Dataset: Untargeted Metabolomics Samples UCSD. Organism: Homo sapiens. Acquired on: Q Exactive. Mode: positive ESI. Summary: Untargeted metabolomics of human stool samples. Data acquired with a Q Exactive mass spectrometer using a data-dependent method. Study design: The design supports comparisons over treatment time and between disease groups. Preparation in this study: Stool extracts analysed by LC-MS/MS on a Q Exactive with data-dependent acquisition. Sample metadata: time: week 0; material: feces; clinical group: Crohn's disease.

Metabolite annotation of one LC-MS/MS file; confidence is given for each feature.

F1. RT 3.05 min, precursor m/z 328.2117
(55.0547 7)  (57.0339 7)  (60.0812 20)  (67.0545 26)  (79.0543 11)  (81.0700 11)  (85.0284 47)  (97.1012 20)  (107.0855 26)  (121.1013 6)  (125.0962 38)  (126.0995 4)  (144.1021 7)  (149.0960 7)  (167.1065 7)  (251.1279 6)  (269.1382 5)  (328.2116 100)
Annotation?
Lipid: CAR 10:2;O (C17H29NO5, [M+H]+). Only the carbons, unsaturation and extra oxygens of the chain are known.
Peak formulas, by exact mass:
- 55.0547 C4H7+
- 57.0339 C3H5O+
- 60.0812 C3H10N+
- 67.0545 C5H7+
- 79.0543 C6H7+
- 81.0700 C6H9+
- 85.0284 C4H5O2+
- 97.1012 C7H13+
- 107.0855 C8H11+
- 121.1013 C9H13+
- 125.0962 C8H13O+
- 144.1021 C7H14NO2+
- 149.0960 C10H13O+
- 167.1065 C10H15O2+
- 251.1279 C14H19O4+ (loss of C3H11NO)
- 269.1382 C14H21O5+ (loss of C3H9N)
- 328.2116 C17H30NO5+ precursor

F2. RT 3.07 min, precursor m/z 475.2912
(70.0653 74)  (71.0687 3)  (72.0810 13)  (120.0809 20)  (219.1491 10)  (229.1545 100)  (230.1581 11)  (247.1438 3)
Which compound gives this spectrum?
Composition C25H39N4O5+; not identified further. Confidence 1.00.
Peak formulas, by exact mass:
- 70.0653 C4H8N+
- 72.0810 C4H10N+
- 120.0809 C8H10N+
- 219.1491 C13H19N2O+
- 229.1545 C11H21N2O3+

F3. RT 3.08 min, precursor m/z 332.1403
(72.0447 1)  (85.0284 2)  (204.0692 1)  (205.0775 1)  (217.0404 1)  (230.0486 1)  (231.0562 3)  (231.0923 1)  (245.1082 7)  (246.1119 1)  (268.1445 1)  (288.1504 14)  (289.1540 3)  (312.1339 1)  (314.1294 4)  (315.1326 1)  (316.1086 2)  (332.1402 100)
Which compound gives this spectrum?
Composition C17H19FN3O3+; not identified further. Confidence 1.00.
Peak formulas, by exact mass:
- 72.0447 C3H6NO+
- 85.0284 C4H5O2+
- 205.0775 C11H10FN2O+
- 217.0404 C11H6FN2O2+
- 231.0562 C12H8FN2O2+
- 268.1445 C16H18N3O+ (loss of CHFO2)
- 288.1504 C16H19FN3O+ (loss of CO2)
- 312.1339 C17H18N3O3+ (loss of HF)
- 314.1294 C17H17FN3O2+ (loss of H2O)
- 316.1086 C16H15FN3O3+ (loss of CH4)
- 332.1402 C17H19FN3O3+ precursor

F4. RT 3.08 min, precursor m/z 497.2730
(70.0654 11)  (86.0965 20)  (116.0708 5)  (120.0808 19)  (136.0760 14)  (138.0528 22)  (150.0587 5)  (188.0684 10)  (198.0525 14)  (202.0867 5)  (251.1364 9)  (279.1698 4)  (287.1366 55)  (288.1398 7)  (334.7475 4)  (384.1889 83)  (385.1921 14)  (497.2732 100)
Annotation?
Likely formula C25H38N4O5 ([M+Na]+, ion C25H38N4NaO5+). Confidence 0.97.
Structure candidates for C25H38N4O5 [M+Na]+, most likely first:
- CCC(C)C(NC(=O)C1CCCN1C(=O)C(Cc1ccccc1)NC(=O)C(N)C(C)C)C(=O)O (in silico) (0.07)
- CC(C)CC(NC(=O)C1CCCN1C(=O)C(Cc1ccccc1)NC(=O)C(N)C(C)C)C(=O)O (in silico) (0.06)
- something else (0.87)
Peak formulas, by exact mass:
- 70.0654 C4H8N+
- 86.0965 C5H12N+
- 116.0708 C5H10NO2+
- 120.0808 C8H10N+
- 136.0760 C8H10NO+
- 138.0528 C5H9NNaO2+
- 188.0684 C9H11NNaO2+
- 198.0525 C10H9NNaO2+
- 202.0867 C12H12NO2+
- 251.1364 C11H20N2NaO3+
- 279.1698 C15H23N2O3+
- 287.1366 C14H20N2NaO3+
- 384.1889 C19H27N3NaO4+
- 497.2732 C25H38N4NaO5+ precursor

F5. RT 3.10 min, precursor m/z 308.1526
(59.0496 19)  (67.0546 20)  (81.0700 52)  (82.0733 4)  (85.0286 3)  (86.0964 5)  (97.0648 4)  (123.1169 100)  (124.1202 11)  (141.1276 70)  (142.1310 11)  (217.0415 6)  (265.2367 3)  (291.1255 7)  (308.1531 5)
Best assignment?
Composition C13H26NO5S+; not identified further. Confidence 0.95.
Peak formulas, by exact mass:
- 59.0496 C3H7O+
- 67.0546 C5H7+
- 81.0700 C6H9+
- 86.0964 C5H12N+
- 97.0648 C6H9O+
- 123.1169 C9H15+
- 141.1276 C9H17O+
- 291.1255 C13H23O5S+ (loss of NH3)
- 308.1531 C13H26NO5S+ precursor

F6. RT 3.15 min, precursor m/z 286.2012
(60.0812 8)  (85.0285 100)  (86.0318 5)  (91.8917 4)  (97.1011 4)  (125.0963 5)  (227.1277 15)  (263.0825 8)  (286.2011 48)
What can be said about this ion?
Composition C15H28NO4+; not identified further. Confidence 1.00.
Peak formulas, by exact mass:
- 60.0812 C3H10N+
- 85.0285 C4H5O2+
- 125.0963 C8H13O+
- 227.1277 C12H19O4+ (loss of C3H9N)
- 286.2011 C15H28NO4+ precursor

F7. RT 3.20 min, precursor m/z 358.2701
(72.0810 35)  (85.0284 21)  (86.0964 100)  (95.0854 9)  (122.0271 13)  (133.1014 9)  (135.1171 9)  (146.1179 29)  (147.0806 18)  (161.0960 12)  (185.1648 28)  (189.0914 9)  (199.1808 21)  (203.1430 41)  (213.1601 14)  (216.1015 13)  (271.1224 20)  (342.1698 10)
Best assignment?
Likely formula C18H35N3O4 ([M+H]+, ion C18H36N3O4+). Confidence 0.97.
Peak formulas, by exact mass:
- 72.0810 C4H10N+
- 85.0284 C4H5O2+
- 86.0964 C5H12N+
- 95.0854 C7H11+
- 133.1014 C10H13+
- 135.1171 C10H15+
- 146.1179 C7H16NO2+
- 147.0806 C10H11O+
- 161.0960 C11H13O+
- 185.1648 C10H21N2O+
- 189.0914 C12H13O2+
- 199.1808 C11H23N2O+
- 213.1601 C11H21N2O2+

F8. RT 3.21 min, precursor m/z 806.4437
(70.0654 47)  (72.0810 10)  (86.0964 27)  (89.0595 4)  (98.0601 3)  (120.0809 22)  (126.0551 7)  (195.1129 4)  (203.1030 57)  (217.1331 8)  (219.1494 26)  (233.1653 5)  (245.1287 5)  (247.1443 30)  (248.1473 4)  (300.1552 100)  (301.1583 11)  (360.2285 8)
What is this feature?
Likely formula C42H59N7O9 ([M+H]+, ion C42H60N7O9+). Confidence 0.99.
Peak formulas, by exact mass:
- 70.0654 C4H8N+
- 72.0810 C4H10N+
- 86.0964 C5H12N+
- 120.0809 C8H10N+
- 126.0551 C6H8NO2+
- 195.1129 C10H15N2O2+
- 203.1030 C8H15N2O4+
- 217.1331 C13H17N2O+
- 219.1494 C13H19N2O+
- 233.1653 C14H21N2O+
- 245.1287 C14H17N2O2+
- 247.1443 C14H19N2O2+
- 300.1552 C13H22N3O5+
- 360.2285 C20H30N3O3+

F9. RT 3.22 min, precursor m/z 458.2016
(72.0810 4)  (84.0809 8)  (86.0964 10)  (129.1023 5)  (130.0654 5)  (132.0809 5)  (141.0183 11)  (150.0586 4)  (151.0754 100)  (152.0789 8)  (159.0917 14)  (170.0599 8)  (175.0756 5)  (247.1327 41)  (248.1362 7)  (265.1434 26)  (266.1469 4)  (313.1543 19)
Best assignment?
Likely formula C21H28O10 ([M+NH4]+, ion C21H32NO10+). Confidence 0.95.
Structure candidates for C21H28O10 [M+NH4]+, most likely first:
- gamma-CEHC glucuronide, Cc1c(OC2OC(C(=O)O)C(O)C(O)C2O)cc2c(c1C)OC(C)(CCC(=O)O)CC2 (0.45)
- something else (0.55)
Peak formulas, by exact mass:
- 141.0183 C6H5O4+
- 151.0754 C9H11O2+
- 170.0599 C11H8NO+
- 175.0756 C11H11O2+
- 247.1327 C15H19O3+
- 265.1434 C15H21O4+

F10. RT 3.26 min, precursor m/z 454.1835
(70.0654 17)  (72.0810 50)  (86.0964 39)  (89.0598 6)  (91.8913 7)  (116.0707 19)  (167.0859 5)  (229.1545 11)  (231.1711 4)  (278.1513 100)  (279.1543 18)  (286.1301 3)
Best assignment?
Composition C23H29NNaO7+; not identified further. This ion alone may not settle the call. Confidence 0.91.
Peak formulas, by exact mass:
- 70.0654 C4H8N+
- 72.0810 C4H10N+
- 86.0964 C5H12N+
- 89.0598 C4H9O2+
- 116.0707 C5H10NO2+
- 167.0859 C13H11+
- 278.1513 C17H21NNaO+

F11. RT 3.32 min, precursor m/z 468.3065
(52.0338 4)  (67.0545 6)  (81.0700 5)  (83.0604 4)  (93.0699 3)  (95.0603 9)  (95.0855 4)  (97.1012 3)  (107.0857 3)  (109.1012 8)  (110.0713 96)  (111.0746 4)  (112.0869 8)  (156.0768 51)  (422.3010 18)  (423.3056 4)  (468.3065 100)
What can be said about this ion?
Likely formula C24H41N3O6 ([M+H]+, ion C24H42N3O6+). Confidence 0.95.
Peak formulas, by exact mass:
- 67.0545 C5H7+
- 81.0700 C6H9+
- 83.0604 C4H7N2+
- 95.0603 C5H7N2+
- 109.1012 C8H13+
- 110.0713 C5H8N3+
- 112.0869 C5H10N3+
- 156.0768 C6H10N3O2+
- 422.3010 C23H40N3O4+ (loss of CH2O2)
- 468.3065 C24H42N3O6+ precursor

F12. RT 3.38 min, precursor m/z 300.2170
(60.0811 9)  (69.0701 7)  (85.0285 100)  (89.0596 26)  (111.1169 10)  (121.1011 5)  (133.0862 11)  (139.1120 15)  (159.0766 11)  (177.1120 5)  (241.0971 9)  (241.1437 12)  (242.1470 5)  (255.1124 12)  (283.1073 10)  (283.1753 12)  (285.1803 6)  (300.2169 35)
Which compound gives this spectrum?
acylcarnitine; CAR 9:1; C16H29NO4; [M+H]+. The chain is known only by its carbons and double bonds.
Peak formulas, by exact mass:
- 60.0811 C3H10N+
- 69.0701 C5H9+
- 85.0285 C4H5O2+
- 111.1169 C8H15+
- 121.1011 C9H13+
- 139.1120 C9H15O+
- 241.1437 C13H21O4+ (loss of C3H9N)
- 300.2169 C16H30NO4+ precursor

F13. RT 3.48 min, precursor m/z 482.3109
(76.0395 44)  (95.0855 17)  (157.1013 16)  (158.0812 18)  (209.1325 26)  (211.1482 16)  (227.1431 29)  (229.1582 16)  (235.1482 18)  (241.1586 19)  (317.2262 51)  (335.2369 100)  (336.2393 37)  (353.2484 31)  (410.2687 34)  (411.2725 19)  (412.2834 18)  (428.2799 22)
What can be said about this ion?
Likely formula C26H43NO7 ([M+H]+, ion C26H44NO7+). Confidence 0.94.
Structure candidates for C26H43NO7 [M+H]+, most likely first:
- CC(CCC(=O)NCC(=O)O)C1CCC2C3C(O)CC4C(O)C(O)CCC4(C)C3CC(O)C12C (0.06)
- CC(CCC(=O)NCC(=O)O)C1CCC2C3C(O)C(O)C4CC(O)CCC4(C)C3CC(O)C12C (in silico) (0.05)
- CC(CCC(=O)NCC(=O)O)C1CCC2C3C(O)CC4CC(O)CC(O)C4(C)C3CC(O)C12C (in silico) (0.03)
- something else (0.86)
Peak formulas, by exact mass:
- 76.0395 C2H6NO2+
- 95.0855 C7H11+
- 157.1013 C12H13+
- 158.0812 C7H12NO3+
- 209.1325 C16H17+
- 211.1482 C16H19+
- 227.1431 C16H19O+
- 229.1582 C16H21O+
- 235.1482 C18H19+
- 241.1586 C17H21O+
- 317.2262 C24H29+
- 335.2369 C24H31O+
- 353.2484 C24H33O2+
- 410.2687 C26H36NO3+ (loss of H8O4)
- 428.2799 C26H38NO4+ (loss of 3 H2O)

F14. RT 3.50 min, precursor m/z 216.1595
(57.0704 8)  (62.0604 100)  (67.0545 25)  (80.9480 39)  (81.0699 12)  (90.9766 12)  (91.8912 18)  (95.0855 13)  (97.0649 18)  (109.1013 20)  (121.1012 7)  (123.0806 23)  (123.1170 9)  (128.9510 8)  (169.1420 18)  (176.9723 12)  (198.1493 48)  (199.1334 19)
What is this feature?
Likely formula C11H21NO3 ([M+H]+, ion C11H22NO3+). Confidence 0.95.
Structure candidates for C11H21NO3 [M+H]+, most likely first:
- CC(=O)CCCCCCC(=O)NCCO (in silico) (0.08)
- O=CCCCCCCCC(=O)NCCO (in silico) (0.06)
- N-(4-oxo-nonanoyl)-ethanolamine, CCCCCC(=O)CCC(=O)NCCO (0.03)
- something else (0.83)
Peak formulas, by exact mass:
- 57.0704 C4H9+
- 62.0604 C2H8NO+
- 67.0545 C5H7+
- 81.0699 C6H9+
- 95.0855 C7H11+
- 97.0649 C6H9O+
- 109.1013 C8H13+
- 121.1012 C9H13+ (loss of C2H9NO3)
- 123.0806 C8H11O+ (loss of C3H11NO2)
- 123.1170 C9H15+ (loss of C2H7NO3)
- 198.1493 C11H20NO2+ (loss of H2O)
- 199.1334 C11H19O3+ (loss of NH3)

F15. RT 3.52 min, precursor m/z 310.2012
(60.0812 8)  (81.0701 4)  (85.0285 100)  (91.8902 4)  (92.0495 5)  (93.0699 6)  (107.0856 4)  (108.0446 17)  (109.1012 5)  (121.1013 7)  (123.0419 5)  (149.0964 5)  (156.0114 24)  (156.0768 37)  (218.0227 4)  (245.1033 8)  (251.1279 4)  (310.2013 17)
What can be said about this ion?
Level 3: CAR 10:3 | C17H27NO4 | [M+H]+.
Peak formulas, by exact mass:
- 60.0812 C3H10N+
- 85.0285 C4H5O2+
- 92.0495 C6H6N+
- 93.0699 C7H9+
- 108.0446 C6H6NO+
- 109.1012 C8H13+
- 121.1013 C9H13+
- 149.0964 C10H13O+
- 310.2013 C17H28NO4+ precursor

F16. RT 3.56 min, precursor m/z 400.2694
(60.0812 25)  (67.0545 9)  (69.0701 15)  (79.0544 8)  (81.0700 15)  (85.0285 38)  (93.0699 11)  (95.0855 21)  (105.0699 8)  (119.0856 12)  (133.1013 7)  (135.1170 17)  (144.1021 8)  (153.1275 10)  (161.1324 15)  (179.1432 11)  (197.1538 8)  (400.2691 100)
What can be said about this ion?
Fragments are those of a acylcarnitine. Mass fits CAR 14:2;O2, C21H37NO6, as [M+H]+. Only the carbons, unsaturation and extra oxygens of the chain are known.
Peak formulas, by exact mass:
- 60.0812 C3H10N+
- 67.0545 C5H7+
- 69.0701 C5H9+
- 79.0544 C6H7+
- 81.0700 C6H9+
- 85.0285 C4H5O2+
- 93.0699 C7H9+
- 95.0855 C7H11+
- 105.0699 C8H9+
- 119.0856 C9H11+
- 133.1013 C10H13+
- 135.1170 C10H15+
- 144.1021 C7H14NO2+
- 153.1275 C10H17O+
- 161.1324 C12H17+
- 179.1432 C12H19O+
- 197.1538 C12H21O2+
- 400.2691 C21H38NO6+ precursor

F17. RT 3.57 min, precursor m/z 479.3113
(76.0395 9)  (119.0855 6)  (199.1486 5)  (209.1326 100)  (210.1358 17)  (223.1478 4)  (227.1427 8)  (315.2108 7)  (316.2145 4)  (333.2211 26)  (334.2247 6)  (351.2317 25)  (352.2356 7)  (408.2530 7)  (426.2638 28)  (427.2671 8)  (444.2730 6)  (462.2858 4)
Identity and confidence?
Likely formula C26H39NO6 ([M+NH4]+, ion C26H43N2O6+). Confidence 0.96.
Peak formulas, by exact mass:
- 76.0395 C2H6NO2+
- 119.0855 C9H11+
- 199.1486 C15H19+
- 209.1326 C16H17+
- 227.1427 C16H19O+
- 315.2108 C24H27+
- 333.2211 C24H29O+
- 351.2317 C24H31O2+
- 408.2530 C26H34NO3+ (loss of H9NO3)
- 426.2638 C26H36NO4+ (loss of 2 H2O + NH3)
- 462.2858 C26H40NO6+ (loss of NH3)

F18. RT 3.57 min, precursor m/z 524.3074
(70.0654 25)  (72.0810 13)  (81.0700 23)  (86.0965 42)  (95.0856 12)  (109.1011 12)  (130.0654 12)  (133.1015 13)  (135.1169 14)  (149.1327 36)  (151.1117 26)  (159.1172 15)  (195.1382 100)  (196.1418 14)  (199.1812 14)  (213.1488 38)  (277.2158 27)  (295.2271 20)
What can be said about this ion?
Composition C24H46NO11+; not identified further. Confidence 0.98.
Peak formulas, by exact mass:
- 81.0700 C6H9+
- 95.0856 C7H11+
- 109.1011 C8H13+
- 133.1015 C10H13+
- 135.1169 C10H15+
- 149.1327 C11H17+
- 151.1117 C10H15O+
- 159.1172 C12H15+
- 195.1382 C12H19O2+
- 213.1488 C12H21O3+
- 277.2158 C18H29O2+
- 295.2271 C18H31O3+

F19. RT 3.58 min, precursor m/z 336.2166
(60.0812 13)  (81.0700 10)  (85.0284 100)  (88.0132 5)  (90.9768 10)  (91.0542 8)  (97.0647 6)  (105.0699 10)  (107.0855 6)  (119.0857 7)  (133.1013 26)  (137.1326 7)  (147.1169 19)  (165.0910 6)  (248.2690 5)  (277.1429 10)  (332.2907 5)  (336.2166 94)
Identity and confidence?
Composition C19H30NO4+; not identified further. Likely class: Fatty Acyls. Confidence 1.00.
Peak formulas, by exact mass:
- 60.0812 C3H10N+
- 81.0700 C6H9+
- 85.0284 C4H5O2+
- 91.0542 C7H7+
- 97.0647 C6H9O+
- 105.0699 C8H9+
- 107.0855 C8H11+
- 119.0857 C9H11+
- 133.1013 C10H13+
- 137.1326 C10H17+
- 147.1169 C11H15+
- 165.0910 C10H13O2+
- 277.1429 C16H21O4+ (loss of C3H9N)
- 336.2166 C19H30NO4+ precursor

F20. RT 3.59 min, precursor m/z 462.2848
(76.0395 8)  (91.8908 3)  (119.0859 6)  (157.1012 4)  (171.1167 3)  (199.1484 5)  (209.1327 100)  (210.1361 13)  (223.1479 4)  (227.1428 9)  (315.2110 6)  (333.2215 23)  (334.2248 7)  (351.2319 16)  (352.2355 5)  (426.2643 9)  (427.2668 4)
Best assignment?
Composition C26H40NO6+; not identified further. Confidence 1.00.
Peak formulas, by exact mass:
- 76.0395 C2H6NO2+
- 119.0859 C9H11+
- 157.1012 C12H13+
- 199.1484 C15H19+
- 209.1327 C16H17+
- 223.1479 C17H19+
- 227.1428 C16H19O+
- 315.2110 C24H27+
- 333.2215 C24H29O+
- 351.2319 C24H31O2+
- 426.2643 C26H36NO4+ (loss of 2 H2O)

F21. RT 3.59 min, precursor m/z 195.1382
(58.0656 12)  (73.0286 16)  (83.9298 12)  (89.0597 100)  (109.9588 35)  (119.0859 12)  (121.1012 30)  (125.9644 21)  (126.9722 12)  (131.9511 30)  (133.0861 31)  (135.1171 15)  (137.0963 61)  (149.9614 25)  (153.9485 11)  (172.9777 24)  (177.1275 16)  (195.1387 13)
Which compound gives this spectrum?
Likely formula C12H18O2 ([M+H]+, ion C12H19O2+). Confidence 0.90.
Peak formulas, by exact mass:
- 73.0286 C3H5O2+
- 119.0859 C9H11+ (loss of C3H8O2)
- 121.1012 C9H13+ (loss of C3H6O2)
- 135.1171 C10H15+ (loss of C2H4O2)
- 137.0963 C9H13O+ (loss of C3H6O)
- 177.1275 C12H17O+ (loss of H2O)
- 195.1387 C12H19O2+ precursor

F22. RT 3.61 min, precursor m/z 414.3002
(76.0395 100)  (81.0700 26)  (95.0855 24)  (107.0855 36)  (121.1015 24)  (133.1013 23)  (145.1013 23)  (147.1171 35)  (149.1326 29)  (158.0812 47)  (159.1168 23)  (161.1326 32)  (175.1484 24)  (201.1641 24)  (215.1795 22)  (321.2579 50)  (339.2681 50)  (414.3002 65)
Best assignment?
Composition C26H40NO3+; not identified further. Possibly formed in the source. Confidence 1.00.
Peak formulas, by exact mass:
- 76.0395 C2H6NO2+
- 81.0700 C6H9+
- 95.0855 C7H11+
- 107.0855 C8H11+
- 121.1015 C9H13+
- 133.1013 C10H13+
- 145.1013 C11H13+
- 147.1171 C11H15+
- 149.1326 C11H17+
- 158.0812 C7H12NO3+
- 159.1168 C12H15+
- 161.1326 C12H17+
- 175.1484 C13H19+
- 201.1641 C15H21+
- 215.1795 C16H23+
- 321.2579 C24H33+ (loss of C2H7NO3)
- 339.2681 C24H35O+ (loss of C2H5NO2)
- 414.3002 C26H40NO3+ precursor

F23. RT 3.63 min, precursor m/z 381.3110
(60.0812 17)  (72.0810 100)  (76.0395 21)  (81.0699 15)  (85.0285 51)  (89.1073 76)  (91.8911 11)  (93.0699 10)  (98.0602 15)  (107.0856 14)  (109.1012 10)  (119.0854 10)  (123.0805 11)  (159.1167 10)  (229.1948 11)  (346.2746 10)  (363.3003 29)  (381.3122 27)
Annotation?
Likely formula C22H40N2O3 ([M+H]+, ion C22H41N2O3+). Confidence 0.83.
Peak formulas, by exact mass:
- 60.0812 C3H10N+
- 72.0810 C4H10N+
- 76.0395 C2H6NO2+
- 81.0699 C6H9+
- 85.0285 C4H5O2+
- 89.1073 C4H13N2+
- 93.0699 C7H9+
- 98.0602 C5H8NO+
- 107.0856 C8H11+
- 109.1012 C8H13+
- 119.0854 C9H11+
- 123.0805 C8H11O+
- 159.1167 C12H15+
- 346.2746 C22H36NO2+ (loss of H2O + NH3)
- 363.3003 C22H39N2O2+ (loss of H2O)
- 381.3122 C22H41N2O3+ precursor

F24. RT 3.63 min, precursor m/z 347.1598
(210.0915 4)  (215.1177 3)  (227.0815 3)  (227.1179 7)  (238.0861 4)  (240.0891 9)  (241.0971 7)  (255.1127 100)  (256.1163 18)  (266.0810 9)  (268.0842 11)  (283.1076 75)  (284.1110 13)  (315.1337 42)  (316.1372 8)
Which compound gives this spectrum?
Likely formula C18H22N2O5 ([M+H]+, ion C18H23N2O5+). Confidence 0.94.
Peak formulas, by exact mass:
- 210.0915 C14H12NO+
- 227.1179 C14H15N2O+
- 238.0861 C15H12NO2+
- 241.0971 C14H13N2O2+
- 255.1127 C15H15N2O2+ (loss of C3H8O3)
- 266.0810 C16H12NO3+ (loss of C2H11NO2)
- 268.0842 C15H12N2O3+•
- 283.1076 C16H15N2O3+ (loss of C2H8O2)
- 315.1337 C17H19N2O4+ (loss of CH4O)

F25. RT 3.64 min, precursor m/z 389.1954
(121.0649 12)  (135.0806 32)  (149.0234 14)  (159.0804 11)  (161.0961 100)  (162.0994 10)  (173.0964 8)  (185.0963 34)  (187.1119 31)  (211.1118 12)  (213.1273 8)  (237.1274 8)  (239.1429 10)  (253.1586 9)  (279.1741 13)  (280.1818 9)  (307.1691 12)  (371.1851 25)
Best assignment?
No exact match. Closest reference: Methylprednisolone, CC1=C2CC(=O)C=CC2(C)C2C(O)CC3(C)C(CCC3(O)C(=O)CO)C2C1 ([M+H]+ 375.2166), shifted by +13.9793 (+O -H2). Ion C22H29O6+, neutral C22H28O6. Reads as CH2 oxidized to a carbonyl. The link is tentative.
Peak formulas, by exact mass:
- 121.0649 C8H9O+
- 135.0806 C9H11O+
- 159.0804 C11H11O+
- 161.0961 C11H13O+
- 173.0964 C12H13O+
- 185.0963 C13H13O+
- 187.1119 C13H15O+
- 211.1118 C15H15O+
- 213.1273 C15H17O+
- 237.1274 C17H17O+
- 253.1586 C18H21O+
- 279.1741 C20H23O+
- 307.1691 C21H23O2+ (loss of CH6O4)
- 371.1851 C22H27O5+ (loss of H2O)

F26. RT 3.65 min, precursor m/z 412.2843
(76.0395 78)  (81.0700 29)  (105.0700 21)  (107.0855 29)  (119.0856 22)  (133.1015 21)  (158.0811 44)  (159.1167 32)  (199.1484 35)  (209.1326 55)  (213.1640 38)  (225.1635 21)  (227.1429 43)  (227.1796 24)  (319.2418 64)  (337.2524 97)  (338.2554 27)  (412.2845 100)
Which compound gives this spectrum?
Composition C26H38NO3+; not identified further. Confidence 0.99.
Peak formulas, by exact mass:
- 76.0395 C2H6NO2+
- 81.0700 C6H9+
- 105.0700 C8H9+
- 107.0855 C8H11+
- 119.0856 C9H11+
- 133.1015 C10H13+
- 158.0811 C7H12NO3+
- 159.1167 C12H15+
- 199.1484 C15H19+
- 209.1326 C16H17+
- 213.1640 C16H21+
- 225.1635 C17H21+
- 227.1429 C16H19O+
- 227.1796 C17H23+
- 319.2418 C24H31+ (loss of C2H7NO3)
- 337.2524 C24H33O+ (loss of C2H5NO2)
- 412.2845 C26H38NO3+ precursor

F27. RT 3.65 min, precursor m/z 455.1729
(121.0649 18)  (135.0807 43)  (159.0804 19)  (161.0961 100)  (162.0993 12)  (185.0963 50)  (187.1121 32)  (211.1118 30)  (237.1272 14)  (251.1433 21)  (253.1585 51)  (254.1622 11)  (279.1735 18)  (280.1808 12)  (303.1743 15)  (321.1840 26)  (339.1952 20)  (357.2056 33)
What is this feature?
Likely formula C22H30O8S ([M+H]+, ion C22H31O8S+). Confidence 0.96.
Structure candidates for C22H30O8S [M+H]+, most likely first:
- CC1CC2C(C(O)CC3(C)C2CCC3(O)C(=O)COS(=O)(=O)O)C2(C)C=CC(=O)C=C12 (in silico) (0.15)
- something else (0.85)
Peak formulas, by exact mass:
- 121.0649 C8H9O+
- 135.0807 C9H11O+
- 159.0804 C11H11O+
- 161.0961 C11H13O+
- 185.0963 C13H13O+
- 187.1121 C13H15O+
- 211.1118 C15H15O+
- 237.1272 C17H17O+
- 251.1433 C18H19O+
- 253.1585 C18H21O+
- 279.1735 C20H23O+
- 357.2056 C22H29O4+ (loss of H2O4S)

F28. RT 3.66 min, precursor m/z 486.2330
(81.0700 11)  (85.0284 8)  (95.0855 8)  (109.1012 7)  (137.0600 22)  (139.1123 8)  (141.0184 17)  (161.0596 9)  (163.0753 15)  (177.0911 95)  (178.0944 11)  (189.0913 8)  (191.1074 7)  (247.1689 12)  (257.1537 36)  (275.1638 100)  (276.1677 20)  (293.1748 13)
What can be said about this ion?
Likely formula C23H32O10 ([M+NH4]+, ion C23H36NO10+). Confidence 0.95.
Peak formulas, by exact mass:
- 81.0700 C6H9+
- 85.0284 C4H5O2+
- 95.0855 C7H11+
- 109.1012 C8H13+
- 137.0600 C8H9O2+
- 139.1123 C9H15O+
- 141.0184 C6H5O4+
- 161.0596 C10H9O2+
- 163.0753 C10H11O2+
- 177.0911 C11H13O2+
- 189.0913 C12H13O2+
- 191.1074 C12H15O2+
- 247.1689 C16H23O2+
- 257.1537 C17H21O2+
- 275.1638 C17H23O3+
- 293.1748 C17H25O4+

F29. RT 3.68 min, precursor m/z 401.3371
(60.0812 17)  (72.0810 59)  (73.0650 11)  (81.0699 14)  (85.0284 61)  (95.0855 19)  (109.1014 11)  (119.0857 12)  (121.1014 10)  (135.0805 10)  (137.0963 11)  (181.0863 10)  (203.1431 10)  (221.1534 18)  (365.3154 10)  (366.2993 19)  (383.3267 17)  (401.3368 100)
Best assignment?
Composition C22H45N2O4+; not identified further. Confidence 0.97.
Peak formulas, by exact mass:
- 60.0812 C3H10N+
- 72.0810 C4H10N+
- 73.0650 C4H9O+
- 81.0699 C6H9+
- 85.0284 C4H5O2+
- 95.0855 C7H11+
- 109.1014 C8H13+
- 119.0857 C9H11+
- 121.1014 C9H13+
- 135.0805 C9H11O+
- 137.0963 C9H13O+
- 181.0863 C10H13O3+
- 203.1431 C14H19O+
- 365.3154 C22H41N2O2+ (loss of 2 H2O)
- 366.2993 C22H40NO3+ (loss of H2O + NH3)
- 383.3267 C22H43N2O3+ (loss of H2O)
- 401.3368 C22H45N2O4+ precursor
